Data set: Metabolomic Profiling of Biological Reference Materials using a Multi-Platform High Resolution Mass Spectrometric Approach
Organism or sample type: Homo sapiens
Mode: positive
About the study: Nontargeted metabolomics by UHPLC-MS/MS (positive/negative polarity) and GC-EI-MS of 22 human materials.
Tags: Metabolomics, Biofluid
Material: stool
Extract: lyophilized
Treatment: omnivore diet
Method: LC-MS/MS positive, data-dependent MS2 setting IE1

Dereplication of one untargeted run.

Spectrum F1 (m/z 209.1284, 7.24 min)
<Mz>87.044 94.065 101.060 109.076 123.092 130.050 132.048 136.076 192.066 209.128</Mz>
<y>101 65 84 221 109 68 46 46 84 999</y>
Ion formula C11H17N2O2+; adduct and structure open. Confidence 0.95.
Annotated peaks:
- 209.128 precursor
- 136.076 C8H10NO+ (loss of C3H7NO)
- 123.092 C7H11N2+ (loss of C4H6O2)
- 109.076 C6H9N2+
- 101.060 C5H9O2+
- 94.065 C6H8N+
- 87.044 C4H7O2+

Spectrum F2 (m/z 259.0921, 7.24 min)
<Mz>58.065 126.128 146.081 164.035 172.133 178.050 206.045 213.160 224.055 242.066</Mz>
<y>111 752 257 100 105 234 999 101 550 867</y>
Ion formula C10H15N2O6+; adduct and structure open. Confidence 1.00.
Annotated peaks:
- 242.066 C10H12NO6+ (loss of NH3)
- 224.055 C10H10NO5+ (loss of H2O + NH3)
- 206.045 C10H8NO4+ (loss of 2 H2O + NH3)
- 178.050 C9H8NO3+ (loss of CH7NO3)
- 164.035 C8H6NO3+ (loss of C2H9NO3)
- 146.081 C6H12NO3+
- 58.065 C3H8N+
Chance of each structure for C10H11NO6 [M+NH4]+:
- O=C(O)c1cccc(O)c1NC(CO)C(=O)O (in silico) (16%)
- something else (84%)

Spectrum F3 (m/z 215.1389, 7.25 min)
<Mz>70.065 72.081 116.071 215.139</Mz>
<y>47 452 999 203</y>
Ion formula C10H19N2O3+; adduct and structure open. Class: Carboxylic acids and derivatives. Possibly formed in the source. Confidence 1.00.
Annotated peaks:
- 215.139 precursor
- 116.071 C5H10NO2+ (loss of C5H9NO)
- 72.081 C4H10N+
- 70.065 C4H8N+

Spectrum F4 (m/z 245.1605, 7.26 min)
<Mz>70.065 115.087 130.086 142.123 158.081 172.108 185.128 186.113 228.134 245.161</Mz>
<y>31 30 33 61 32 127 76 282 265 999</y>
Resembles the [M+H]+ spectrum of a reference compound (CCC(=O)NC(CCCN=C(N)N)C(=O)O, m/z 231.1452); the precursor differs by +CH2. That gives C10H20N4O3 ([M+H]+). The link is tentative.
Annotated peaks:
- 245.161 precursor
- 228.134 C10H18N3O3+ (loss of NH3)
- 186.113 C9H16NO3+ (loss of CH5N3)
- 185.128 C9H17N2O2+ (loss of CH4N2O)
- 172.108 C7H14N3O2+ (loss of C3H7NO)
- 142.123 C8H16NO+
- 130.086 C6H12NO2+
- 115.087 C5H11N2O+
- 70.065 C4H8N+

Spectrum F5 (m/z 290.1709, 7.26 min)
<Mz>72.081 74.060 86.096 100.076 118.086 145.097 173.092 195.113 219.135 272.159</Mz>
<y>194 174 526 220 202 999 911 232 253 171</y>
Ion C12H24N3O5+, likely [M+H]+ of C12H23N3O5; structure open. Confidence 0.97.
Annotated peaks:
- 219.135 C9H19N2O4+ (loss of C3H5NO)
- 195.113 C10H15N2O2+ (loss of C2H9NO3)
- 173.092 C7H13N2O3+
- 145.097 C6H13N2O2+
- 118.086 C5H12NO2+
- 100.076 C5H10NO+
- 86.096 C5H12N+
- 74.060 C3H8NO+
- 72.081 C4H10N+

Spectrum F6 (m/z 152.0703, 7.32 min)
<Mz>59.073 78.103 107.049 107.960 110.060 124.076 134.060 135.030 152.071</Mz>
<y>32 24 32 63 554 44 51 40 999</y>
Ion formula C8H10NO2+; adduct and structure open. Confidence 1.00.
Annotated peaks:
- 152.071 precursor
- 134.060 C8H8NO+ (loss of H2O)
- 124.076 C7H10NO+ (loss of CO)
- 110.060 C6H8NO+ (loss of C2H2O)
- 107.049 C7H7O+ (loss of CH3NO)

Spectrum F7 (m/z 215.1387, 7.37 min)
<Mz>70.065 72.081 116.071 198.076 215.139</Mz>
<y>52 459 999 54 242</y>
[M+H]+ of Valylproline (C10H18N2O3); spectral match. CC(C)C(N)C(=O)N1CCCC1C(=O)O. Class: Organic acids and derivatives / Carboxylic acids and derivatives.
Annotated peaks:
- 215.139 precursor
- 116.071 C5H10NO2+ (loss of C5H9NO)
- 72.081 C4H10N+ valine immonium
- 70.065 C4H8N+ pyrrolinium (proline/pyrrolidine immonium)

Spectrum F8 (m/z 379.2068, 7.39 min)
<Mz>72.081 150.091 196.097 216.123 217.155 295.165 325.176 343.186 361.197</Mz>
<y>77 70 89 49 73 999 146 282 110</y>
Ion C16H31N2O8+, likely [M+H]+ of C16H30N2O8; structure open. Class: Carboxylic acids and derivatives. Confidence 0.99.
Annotated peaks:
- 361.197 C16H29N2O7+ (loss of H2O)
- 343.186 C16H27N2O6+ (loss of 2 H2O)
- 325.176 C16H25N2O5+ (loss of 3 H2O)
- 295.165 C15H23N2O4+ (loss of CH8O4)
- 217.155 C10H21N2O3+
- 216.123 C10H18NO4+
- 196.097 C10H14NO3+
- 150.091 C9H12NO+
- 72.081 C4H10N+
Chance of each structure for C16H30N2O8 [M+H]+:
- CC(C)C(NC(=O)C(NCC(=O)C(O)C(O)C(O)CO)C(C)C)C(=O)O (in silico) (15%)
- CC(C)C(NC(=O)C(NCC1(O)OCC(O)C(O)C1O)C(C)C)C(=O)O (in silico) (4%)
- something else (81%)

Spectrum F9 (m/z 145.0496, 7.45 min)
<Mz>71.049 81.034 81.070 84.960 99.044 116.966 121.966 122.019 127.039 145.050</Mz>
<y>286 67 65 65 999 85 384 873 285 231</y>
Ion formula C6H9O4+; adduct and structure open. Confidence 1.00.
Annotated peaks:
- 145.050 precursor
- 127.039 C6H7O3+ (loss of H2O)
- 99.044 C5H7O2+ (loss of CH2O2)
- 81.034 C5H5O+ (loss of CH2O2 + H2O)
- 71.049 C4H7O+ (loss of C2H2O3)

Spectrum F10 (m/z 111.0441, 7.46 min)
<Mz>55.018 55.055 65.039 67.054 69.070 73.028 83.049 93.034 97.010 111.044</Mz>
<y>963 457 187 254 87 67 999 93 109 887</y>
Ion formula C6H7O2+; adduct and structure open. Confidence 1.00.
Annotated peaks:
- 111.044 precursor
- 93.034 C6H5O+ (loss of H2O)
- 83.049 C5H7O+ (loss of CO)
- 73.028 C3H5O2+ (loss of C3H2)
- 67.054 C5H7+ (loss of CO2)
- 65.039 C5H5+ (loss of CH2O2)
- 55.055 C4H7+ (loss of C2O2)
- 55.018 C3H3O+ (loss of C3H4O)

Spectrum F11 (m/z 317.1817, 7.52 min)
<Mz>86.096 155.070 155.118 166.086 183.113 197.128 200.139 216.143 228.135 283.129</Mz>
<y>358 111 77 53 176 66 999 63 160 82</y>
Ion C13H25N4O5+, likely [M+H]+ of C13H24N4O5; structure open. Confidence 0.95.
Annotated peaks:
- 228.135 C10H18N3O3+ (loss of C3H7NO2)
- 200.139 C9H18N3O2+
- 197.128 C10H17N2O2+
- 183.113 C9H15N2O2+
- 166.086 C9H12NO2+
- 155.118 C8H15N2O+
- 155.070 C8H11O3+
- 86.096 C5H12N+

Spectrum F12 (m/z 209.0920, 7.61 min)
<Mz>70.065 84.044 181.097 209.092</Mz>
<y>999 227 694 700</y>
Ion formula C10H13N2O3+; adduct and structure open. Class: Carboxylic acids and derivatives. Confidence 1.00.
Annotated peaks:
- 209.092 precursor
- 181.097 C9H13N2O2+ (loss of CO)
- 84.044 C4H6NO+
- 70.065 C4H8N+
Chance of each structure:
- 1,7-diazatricyclo[7.3.0.03,7]dodecane-2,6,8-trione, O=C1C2CCC(=O)N2C(=O)C2CCCN12 as [M+H]+ (21%)
- Cyclo(Pro-Glu), O=C(O)CCC1NC(=O)C2CCCN2C1=O as [M+H-H2O]+ (10%)
- PyroGlu-Pro, O=C1CCC(C(=O)N2CCCC2C(=O)O)N1 as [M+H-H2O]+ (6%)
- something else (63%)

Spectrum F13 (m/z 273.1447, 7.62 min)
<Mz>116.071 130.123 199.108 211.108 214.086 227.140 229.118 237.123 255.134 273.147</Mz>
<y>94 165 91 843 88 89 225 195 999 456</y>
Best ion formula, uncertain: C12H21N2O5+. Confidence 0.88.
Annotated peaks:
- 273.147 precursor
- 255.134 C12H19N2O4+ (loss of H2O)
- 237.123 C12H17N2O3+ (loss of 2 H2O)
- 229.118 C10H17N2O4+ (loss of C2H4O)
- 211.108 C10H15N2O3+ (loss of C2H6O2)
- 199.108 C9H15N2O3+ (loss of C3H6O2)
- 130.123 C7H16NO+
- 116.071 C5H10NO2+

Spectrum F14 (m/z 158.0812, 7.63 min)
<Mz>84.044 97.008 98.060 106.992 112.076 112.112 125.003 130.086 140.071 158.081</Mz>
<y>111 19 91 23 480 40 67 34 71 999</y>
Ion formula C7H12NO3+; adduct and structure open. Class: Carboxylic acids and derivatives. Confidence 1.00.
Annotated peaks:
- 158.081 precursor
- 140.071 C7H10NO2+ (loss of H2O)
- 130.086 C6H12NO2+ (loss of CO)
- 112.076 C6H10NO+ (loss of CH2O2)
- 98.060 C5H8NO+ (loss of C2H4O2)
- 84.044 C4H6NO+ (loss of C3H6O2)
Chance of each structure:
- 2-(ethylamino)pentanedioic acid, CCNC(CCC(=O)O)C(=O)O as [M+H-H2O]+ (10%)
- 1-ethyl-5-oxopyrrolidine-2-carboxylic acid, CCN1C(=O)CCC1C(=O)O as [M+H]+ (6%)
- something else (84%)

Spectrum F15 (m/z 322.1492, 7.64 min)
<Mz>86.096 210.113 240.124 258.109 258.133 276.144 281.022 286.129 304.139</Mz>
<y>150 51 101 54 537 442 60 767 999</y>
Ion C13H24NO8+, likely [M+H]+ of C13H23NO8; structure open. Class: Carboxylic acids and derivatives. Confidence 0.98.
Annotated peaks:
- 304.139 C13H22NO7+ (loss of H2O)
- 286.129 C13H20NO6+ (loss of 2 H2O)
- 276.144 C12H22NO6+ (loss of CH2O2)
- 258.133 C12H20NO5+ (loss of CH2O2 + H2O)
- 240.124 C12H18NO4+ (loss of CH6O4)
- 210.113 C11H16NO3+
- 86.096 C5H12N+

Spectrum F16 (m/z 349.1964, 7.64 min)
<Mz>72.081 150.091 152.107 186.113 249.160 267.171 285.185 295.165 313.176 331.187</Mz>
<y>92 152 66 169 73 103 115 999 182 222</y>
Best ion formula, uncertain: C15H29N2O7+. Confidence 0.66.
Annotated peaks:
- 331.187 C15H27N2O6+ (loss of H2O)
- 313.176 C15H25N2O5+ (loss of 2 H2O)
- 295.165 C15H23N2O4+ (loss of 3 H2O)
- 267.171 C14H23N2O3+ (loss of CH6O4)
- 249.160 C14H21N2O2+
- 186.113 C9H16NO3+
- 152.107 C9H14NO+
- 150.091 C9H12NO+
- 72.081 C4H10N+

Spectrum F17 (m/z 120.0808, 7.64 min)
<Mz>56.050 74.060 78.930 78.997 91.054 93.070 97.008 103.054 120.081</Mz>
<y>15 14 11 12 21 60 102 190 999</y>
Ion formula C8H10N+; adduct and structure open. Confidence 1.00.
Annotated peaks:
- 120.081 precursor
- 103.054 C8H7+ (loss of NH3)
- 93.070 C7H9+ (loss of HCN)
- 91.054 C7H7+ (loss of CH3N)
- 56.050 C3H6N+ (loss of C5H4)

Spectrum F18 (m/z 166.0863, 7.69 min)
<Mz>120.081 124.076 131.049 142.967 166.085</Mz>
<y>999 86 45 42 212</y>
Ion formula C9H12NO2+; adduct and structure open. Possibly formed in the source. Confidence 1.00.
Annotated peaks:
- 166.085 precursor
- 131.049 C9H7O+ (loss of H2O + NH3)
- 124.076 C7H10NO+ (loss of C2H2O)
- 120.081 C8H10N+ (loss of CH2O2)

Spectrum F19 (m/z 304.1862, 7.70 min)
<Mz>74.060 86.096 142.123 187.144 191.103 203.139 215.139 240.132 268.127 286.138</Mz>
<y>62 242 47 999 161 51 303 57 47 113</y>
Ion C13H26N3O5+, likely [M+H]+ of C13H25N3O5; structure open. Confidence 0.98.
Annotated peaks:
- 215.139 C10H19N2O3+ (loss of C3H7NO2)
- 203.139 C9H19N2O3+
- 191.103 C7H15N2O4+
- 187.144 C9H19N2O2+
- 142.123 C8H16NO+
- 86.096 C5H12N+
- 74.060 C3H8NO+

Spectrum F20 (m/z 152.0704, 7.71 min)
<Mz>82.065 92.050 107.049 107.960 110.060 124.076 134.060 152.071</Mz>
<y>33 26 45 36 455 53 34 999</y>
Ion formula C8H10NO2+; adduct and structure open. Confidence 1.00.
Annotated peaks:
- 152.071 precursor
- 134.060 C8H8NO+ (loss of H2O)
- 124.076 C7H10NO+ (loss of CO)
- 110.060 C6H8NO+ (loss of C2H2O)
- 107.049 C7H7O+ (loss of CH3NO)
- 92.050 C6H6N+ (loss of C2H4O2)
- 82.065 C5H8N+ (loss of C3H2O2)

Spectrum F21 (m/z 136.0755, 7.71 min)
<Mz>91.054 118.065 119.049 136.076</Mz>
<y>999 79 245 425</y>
Ion formula C8H10NO+; adduct and structure open. Confidence 1.00.
Annotated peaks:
- 136.076 precursor
- 119.049 C8H7O+ (loss of NH3)
- 118.065 C8H8N+ (loss of H2O)
- 91.054 C7H7+ (loss of CH3NO)

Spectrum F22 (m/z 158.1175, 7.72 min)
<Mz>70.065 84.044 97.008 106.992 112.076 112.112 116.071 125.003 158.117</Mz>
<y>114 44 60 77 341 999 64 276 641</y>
Ion C8H16NO2+, likely [M+H]+ of C8H15NO2; structure open. Class: Carboxylic acids and derivatives. Confidence 0.93.
Annotated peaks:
- 158.117 precursor
- 116.071 C5H10NO2+ (loss of C3H6)
- 112.112 C7H14N+ (loss of CH2O2)
- 112.076 C6H10NO+ (loss of C2H6O)
- 84.044 C4H6NO+ (loss of C4H10O)
- 70.065 C4H8N+ (loss of C4H8O2)

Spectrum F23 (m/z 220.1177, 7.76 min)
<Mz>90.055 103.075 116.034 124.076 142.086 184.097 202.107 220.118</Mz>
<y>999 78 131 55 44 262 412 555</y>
[M+H]+ of pantothenic acid (C9H17NO5); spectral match. CC(C)(CO)C(O)C(=O)NCCC(=O)O. Class: Organooxygen compounds.
Annotated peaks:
- 220.118 precursor
- 202.107 C9H16NO4+ (loss of H2O)
- 184.097 C9H14NO3+ (loss of 2 H2O)
- 142.086 C7H12NO2+ (loss of C2H6O3)
- 124.076 C7H10NO+ (loss of C2H8O4)
- 116.034 C4H6NO3+
- 103.075 C5H11O2+
- 90.055 C3H8NO2+

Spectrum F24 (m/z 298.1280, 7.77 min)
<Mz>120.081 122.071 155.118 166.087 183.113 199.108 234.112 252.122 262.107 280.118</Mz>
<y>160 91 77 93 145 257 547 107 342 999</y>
Ion C14H20NO6+, likely [M+H]+ of C14H19NO6; structure open. Class: Carboxylic acids and derivatives. Confidence 0.92.
Annotated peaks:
- 280.118 C14H18NO5+ (loss of H2O)
- 262.107 C14H16NO4+ (loss of 2 H2O)
- 252.122 C13H18NO4+ (loss of CH2O2)
- 234.112 C13H16NO3+ (loss of CH2O2 + H2O)
- 166.087 C9H12NO2+
- 120.081 C8H10N+
Chance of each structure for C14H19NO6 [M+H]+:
- O=C(O)C(Cc1ccccc1)NCC1(O)OCC(O)C1O (24%)
- O=C(O)C(Cc1ccccc1)NCC(=O)C(O)C(O)CO (19%)
- something else (57%)

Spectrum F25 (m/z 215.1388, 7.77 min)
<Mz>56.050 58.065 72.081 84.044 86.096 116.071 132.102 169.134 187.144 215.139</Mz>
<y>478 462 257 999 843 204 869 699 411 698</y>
Ion formula C10H19N2O3+; adduct and structure open. Class: Carboxylic acids and derivatives. Confidence 1.00.
Annotated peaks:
- 215.139 precursor
- 187.144 C9H19N2O2+ (loss of CO)
- 169.134 C9H17N2O+ (loss of CH2O2)
- 132.102 C6H14NO2+ (loss of C4H5NO)
- 116.071 C5H10NO2+ (loss of C5H9NO)
- 86.096 C5H12N+
- 84.044 C4H6NO+
- 72.081 C4H10N+
- 58.065 C3H8N+
- 56.050 C3H6N+

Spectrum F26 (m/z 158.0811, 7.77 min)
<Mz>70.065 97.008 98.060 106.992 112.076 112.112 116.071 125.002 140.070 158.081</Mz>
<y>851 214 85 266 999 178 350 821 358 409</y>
Ion formula C7H12NO3+; adduct and structure open. Class: Carboxylic acids and derivatives. Possibly formed in the source. Confidence 1.00.
Annotated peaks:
- 158.081 precursor
- 140.070 C7H10NO2+ (loss of H2O)
- 116.071 C5H10NO2+ (loss of C2H2O)
- 112.076 C6H10NO+ (loss of CH2O2)
- 98.060 C5H8NO+ (loss of C2H4O2)
- 70.065 C4H8N+ (loss of C3H4O3)

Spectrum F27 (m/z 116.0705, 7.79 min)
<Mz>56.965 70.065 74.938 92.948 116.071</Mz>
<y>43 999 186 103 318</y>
Ion formula C5H10NO2+; adduct and structure open. Class: Carboxylic acids and derivatives. Possibly formed in the source. Confidence 0.99.
Annotated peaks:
- 116.071 precursor
- 70.065 C4H8N+ (loss of CH2O2)

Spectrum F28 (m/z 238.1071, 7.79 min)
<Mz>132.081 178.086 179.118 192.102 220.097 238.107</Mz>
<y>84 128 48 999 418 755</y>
Ion C12H16NO4+, likely [M+H]+ of C12H15NO4; structure open. Confidence 0.94.
Annotated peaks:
- 238.107 precursor
- 220.097 C12H14NO3+ (loss of H2O)
- 192.102 C11H14NO2+ (loss of CH2O2)
- 178.086 C10H12NO2+ (loss of C2H4O2)
- 132.081 C9H10N+

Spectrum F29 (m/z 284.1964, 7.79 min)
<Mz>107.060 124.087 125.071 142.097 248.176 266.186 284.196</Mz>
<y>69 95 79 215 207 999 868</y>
Ion C14H26N3O3+, likely [M+H]+ of C14H25N3O3; structure open. Confidence 0.97.
Annotated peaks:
- 284.196 precursor
- 266.186 C14H24N3O2+ (loss of H2O)
- 248.176 C14H22N3O+ (loss of 2 H2O)
- 142.097 C6H12N3O+
- 125.071 C6H9N2O+
- 124.087 C6H10N3+
- 107.060 C6H7N2+
Chance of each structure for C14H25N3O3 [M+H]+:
- CCCCCC(O)CC(=O)NC(CO)Cc1cnc[nH]1 (in silico) (7%)
- CCC(O)CCCCC(=O)NC(CO)Cc1cnc[nH]1 (in silico) (3%)
- O=C(CCCCCCCO)NC(CO)Cc1cnc[nH]1 (in silico) (3%)
- something else (87%)

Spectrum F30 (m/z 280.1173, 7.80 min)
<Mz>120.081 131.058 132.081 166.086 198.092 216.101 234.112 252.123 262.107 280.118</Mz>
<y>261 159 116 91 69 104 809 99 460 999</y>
Ion formula C14H18NO5+; adduct and structure open. Class: Carboxylic acids and derivatives. Confidence 0.99.
Annotated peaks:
- 280.118 precursor
- 262.107 C14H16NO4+ (loss of H2O)
- 252.123 C13H18NO4+ (loss of CO)
- 234.112 C13H16NO3+ (loss of CH2O2)
- 216.101 C13H14NO2+ (loss of CH2O2 + H2O)
- 198.092 C13H12NO+ (loss of CH6O4)
- 166.086 C9H12NO2+
- 132.081 C9H10N+
- 120.081 C8H10N+

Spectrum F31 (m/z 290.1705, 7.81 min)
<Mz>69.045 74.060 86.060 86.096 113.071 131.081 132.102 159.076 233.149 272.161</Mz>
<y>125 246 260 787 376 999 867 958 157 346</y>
Ion C12H24N3O5+, likely [M+H]+ of C12H23N3O5; structure open. Class: Carboxylic acids and derivatives. Confidence 0.99.
Annotated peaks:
- 272.161 C12H22N3O4+ (loss of H2O)
- 233.149 C10H21N2O4+ (loss of C2H3NO)
- 159.076 C6H11N2O3+
- 132.102 C6H14NO2+
- 131.081 C5H11N2O2+
- 113.071 C5H9N2O+
- 86.096 C5H12N+
- 86.060 C4H8NO+
- 74.060 C3H8NO+
- 69.045 C3H5N2+
Chance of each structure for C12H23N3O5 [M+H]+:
- Gly-Thr-Leu, CC(C)CC(NC(=O)C(NC(=O)CN)C(C)O)C(=O)O (12%)
- Ser-Ala-Leu, CC(C)CC(NC(=O)C(C)NC(=O)C(N)CO)C(=O)O (3%)
- something else (85%)

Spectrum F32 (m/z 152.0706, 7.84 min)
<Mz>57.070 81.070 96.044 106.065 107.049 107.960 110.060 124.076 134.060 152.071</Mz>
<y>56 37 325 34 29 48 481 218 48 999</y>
Ion formula C8H10NO2+; adduct and structure open. Confidence 1.00.
Annotated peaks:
- 152.071 precursor
- 134.060 C8H8NO+ (loss of H2O)
- 124.076 C7H10NO+ (loss of CO)
- 110.060 C6H8NO+ (loss of C2H2O)
- 107.049 C7H7O+ (loss of CH3NO)
- 106.065 C7H8N+ (loss of CH2O2)
- 96.044 C5H6NO+ (loss of C3H4O)
- 81.070 C6H9+ (loss of C2HNO2)

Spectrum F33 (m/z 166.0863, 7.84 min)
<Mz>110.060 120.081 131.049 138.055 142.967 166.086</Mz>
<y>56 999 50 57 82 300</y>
Ion C9H12NO2+, likely [M+H]+ of C9H11NO2; structure open. Class: Carboxylic acids and derivatives. Confidence 0.96.
Annotated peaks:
- 166.086 precursor
- 138.055 C7H8NO2+ (loss of C2H4)
- 131.049 C9H7O+ (loss of H2O + NH3)
- 120.081 C8H10N+ (loss of CH2O2)
- 110.060 C6H8NO+ (loss of C3H4O)
Chance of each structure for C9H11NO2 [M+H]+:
- Phenylalanine, NC(Cc1ccccc1)C(=O)O (22%)
- something else (78%)

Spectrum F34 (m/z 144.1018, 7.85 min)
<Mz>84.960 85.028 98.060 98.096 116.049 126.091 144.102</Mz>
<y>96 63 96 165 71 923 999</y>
Ion formula C7H14NO2+; adduct and structure open. Confidence 1.00.
Annotated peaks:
- 144.102 precursor
- 126.091 C7H12NO+ (loss of H2O)
- 98.096 C6H12N+ (loss of CH2O2)
- 98.060 C5H8NO+ (loss of C2H6O)
- 85.028 C4H5O2+ (loss of C3H9N)

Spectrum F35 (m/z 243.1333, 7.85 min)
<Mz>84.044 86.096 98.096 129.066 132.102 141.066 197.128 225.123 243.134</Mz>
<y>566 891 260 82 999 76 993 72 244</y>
Ion formula C11H19N2O4+; adduct and structure open. Class: Carboxylic acids and derivatives. Confidence 1.00.
Annotated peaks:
- 243.134 precursor
- 225.123 C11H17N2O3+ (loss of H2O)
- 197.128 C10H17N2O2+ (loss of CH2O2)
- 141.066 C6H9N2O2+
- 132.102 C6H14NO2+
- 129.066 C5H9N2O2+
- 98.096 C6H12N+
- 86.096 C5H12N+
- 84.044 C4H6NO+

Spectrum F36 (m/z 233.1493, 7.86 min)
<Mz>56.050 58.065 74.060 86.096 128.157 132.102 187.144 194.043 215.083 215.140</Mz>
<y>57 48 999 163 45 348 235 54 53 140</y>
Ion formula C10H21N2O4+; adduct and structure open. Class: Carboxylic acids and derivatives. Confidence 1.00.
Annotated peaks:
- 215.140 C10H19N2O3+ (loss of H2O)
- 187.144 C9H19N2O2+ (loss of CH2O2)
- 132.102 C6H14NO2+
- 86.096 C5H12N+
- 74.060 C3H8NO+
- 58.065 C3H8N+
- 56.050 C3H6N+

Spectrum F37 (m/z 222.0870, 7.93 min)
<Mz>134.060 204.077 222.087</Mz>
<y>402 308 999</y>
Ion formula C10H12N3O3+; adduct and structure open. Confidence 0.99.
Annotated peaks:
- 222.087 precursor
- 204.077 C10H10N3O2+ (loss of H2O)
- 134.060 C8H8NO+ (loss of C2H4N2O2)

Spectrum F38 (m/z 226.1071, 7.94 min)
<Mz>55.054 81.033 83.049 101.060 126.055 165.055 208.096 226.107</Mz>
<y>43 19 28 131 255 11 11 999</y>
Ion C11H16NO4+, likely [M+H]+ of C11H15NO4; structure open. Confidence 0.94.
Annotated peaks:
- 226.107 precursor
- 208.096 C11H14NO3+ (loss of H2O)
- 165.055 C9H9O3+ (loss of C2H7NO)
- 126.055 C6H8NO2+
- 101.060 C5H9O2+
- 83.049 C5H7O+
- 81.033 C5H5O+
- 55.054 C4H7+
Chance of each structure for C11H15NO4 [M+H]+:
- 5-(3-hydroxy-2-methyl-4-oxo-1-pyridinyl)pentanoic acid, Cc1c(O)c(=O)ccn1CCCCC(=O)O (17%)
- Cc1cc(O)cc(=O)n1CCCCC(=O)O (in silico) (6%)
- something else (77%)
